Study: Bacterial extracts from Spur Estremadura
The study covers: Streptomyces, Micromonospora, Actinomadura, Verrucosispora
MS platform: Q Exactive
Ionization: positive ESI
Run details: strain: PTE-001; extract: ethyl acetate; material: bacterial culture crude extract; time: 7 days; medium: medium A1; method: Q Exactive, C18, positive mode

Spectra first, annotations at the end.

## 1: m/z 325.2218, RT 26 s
133.086, 100% = C6H13O3+
115.076, 93% = C6H11O2+
75.045, 89% = C3H7O2+
173.117, 45% = C9H17O3+
191.127, 42% = C9H19O4+
113.060, 34% = C6H9O2+
97.065, 31% = C6H9O+
99.081, 27% = C6H11O+
325.219, 25% = precursor
117.091, 19% = C6H13O2+
306.844, 11%
306.816, 10%
255.882, 9%
219.982, 9%
249.170, 8% = C12H25O5+
267.181, 8%
87.045, 7% = C4H7O2+
306.785, 7%
## 2: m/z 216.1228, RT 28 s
181.086, 100% = C10H13O3+
199.096, 27% = C10H15O4+
163.075, 13% = C10H11O2+
95.050, 11% = C6H7O+
87.045, 10% = C4H7O2+
135.081, 8% = C9H11O+
139.075, 8% = C8H11O2+
99.045, 7% = C5H7O2+
151.938, 7%
153.091, 5% = C9H13O2+
216.122, 4% = precursor
111.081, 4%
100.076, 3%
133.928, 3%
110.060, 3%
97.065, 3%
93.070, 3%
107.049, 2%
## 3: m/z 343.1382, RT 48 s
149.023, 100% = C8H5O3+
89.060, 33% = C4H9O2+
90.977, 20%
115.076, 3%
326.227, 3%
133.086, 3%
237.075, 3%
297.078, 3%
158.964, 2%
206.955, 2%
## 4: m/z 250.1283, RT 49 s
87.045, 100% = C4H7O2+
112.076, 16% = C6H10NO+
98.097, 15% = C6H12N+
120.081, 12% = C8H10N+
116.107, 11% = C6H14NO+
174.149, 7%
250.128, 6% = precursor
## 5: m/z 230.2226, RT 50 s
86.097, 100% = C5H12N+
230.222, 62% = precursor
185.165, 56% = C10H21N2O+
114.092, 40% = C6H12NO+
100.076, 28% = C5H10NO+
195.138, 9%
177.127, 8%
149.133, 6%
184.180, 5% = C10H22N3+
185.129, 5%
135.117, 3%
109.102, 3%
144.063, 2%
202.192, 2%
## 6: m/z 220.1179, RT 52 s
87.045, 100% = C4H7O2+
160.097, 66% = C7H14NO3+
220.118, 30% = precursor
100.076, 15% = C5H10NO+
116.071, 13% = C5H10NO2+
159.149, 9%
128.071, 6% = C6H10NO2+
102.092, 6% = C5H12NO+
203.037, 5%
88.076, 5% = C4H10NO+
132.102, 4% = C6H14NO2+
178.107, 4%
114.092, 4%
142.086, 3%
86.061, 3%
156.085, 3%
98.097, 2%
## 7: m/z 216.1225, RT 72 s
87.045, 100% = C4H7O2+
86.097, 23% = C5H12N+
216.123, 15% = precursor
100.076, 13% = C5H10NO+
158.060, 12%
188.212, 12%
110.060, 11% = C6H8NO+
151.939, 9%
107.049, 8% = C7H7O+
171.149, 6%
133.928, 5%
133.970, 4%
130.086, 4%
115.960, 3%
143.154, 3%
193.002, 3%
199.097, 3%
174.975, 2%
## 8: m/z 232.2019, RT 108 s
187.144, 100% = C9H19N2O2+
145.133, 51% = C7H17N2O+
128.107, 40% = C7H14NO+
86.097, 30% = C5H12N+
169.133, 5% = C9H17N2O+
## 9: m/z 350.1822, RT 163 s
150.077, 100% = C6H8N5+
218.140, 72% = C11H16N5+
350.182, 21% = precursor
282.120, 2%
## 10: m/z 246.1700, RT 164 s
183.102, 100% = C10H15O3+
205.097, 65%
120.081, 56%
165.091, 33% = C10H13O2+
177.102, 19%
201.160, 12%
132.081, 12%
125.060, 8% = C7H9O2+
122.060, 8%
246.168, 7% = precursor
155.107, 5% = C9H15O2+
137.096, 5% = C9H13O+
145.134, 5%
186.113, 5% = C9H16NO3+
131.049, 4% = C9H7O+
160.076, 4%
193.159, 4%
175.148, 4%
## 11: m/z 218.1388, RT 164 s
183.102, 100% = C10H15O3+
99.044, 24% = C5H7O2+
165.091, 23% = C10H13O2+
155.107, 12% = C9H15O2+
127.075, 6% = C7H11O2+
123.081, 6% = C8H11O+
137.096, 5% = C9H13O+
141.091, 4%
125.060, 3%
87.045, 3%
147.080, 2%
95.086, 2%
## 12: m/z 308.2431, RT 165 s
308.243, 100% = precursor
98.097, 70% = C6H12N+
174.149, 43% = C9H20NO2+
116.107, 25% = C6H14NO+
232.191, 11% = C12H26NO3+
156.138, 3%
285.082, 2%
100.112, 2%
81.071, 2%
266.874, 2%

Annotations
1 (325.2218): Ion C15H33O7+, likely [M+H]+ of C15H32O7; structure open.
Chance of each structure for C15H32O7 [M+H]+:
  0.12 CC(O)COCC(COCC(C)OCC(C)O)OCC(C)O
  0.05 CC(O)COC(C)COCC(O)COC(C)COC(C)CO
  0.83 not listed
2 (216.1228): The ion is C10H18NO4+.
3 (343.1382): Ion C16H23O8+, likely [M+H]+ of C16H22O8; structure open. Likely class: Benzene and substituted derivatives.
Chance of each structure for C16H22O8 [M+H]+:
  0.19 bis[2-(2-hydroxyethoxy)ethyl] benzene-1,2-dicarboxylate, O=C(OCCOCCO)c1ccccc1C(=O)OCCOCCO
  0.81 not listed
4 (250.1283): Tentative composition C10H20NO6+.
5 (230.2226): The ion is C12H28N3O+.
6 (220.1179): Ion C9H18NO5+, likely [M+H]+ of C9H17NO5; structure open. Likely class: Carboxylic acids and derivatives.
7 (216.1225): The ion is C10H18NO4+.
8 (232.2019): Ion C11H26N3O2+, likely [M+NH4]+ of C11H22N2O2; structure open. Likely class: Carboxylic acids and derivatives.
9 (350.1822): Ion C16H24N5O4+, likely [M+H]+ of C16H23N5O4; structure open. Likely class: Purine nucleosides.
Chance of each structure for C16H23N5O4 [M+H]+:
  0.19 CC(C)=CCN(C)c1ncnc2c1ncn2C1OC(CO)C(O)C1O (in silico)
  0.81 not listed
10 (246.1700): The ion is C12H24NO4+.
11 (218.1388): The ion is C10H20NO4+.
12 (308.2431): Ion C15H34NO5+, likely [M+H]+ of C15H33NO5; structure open. Likely class: Organooxygen compounds.
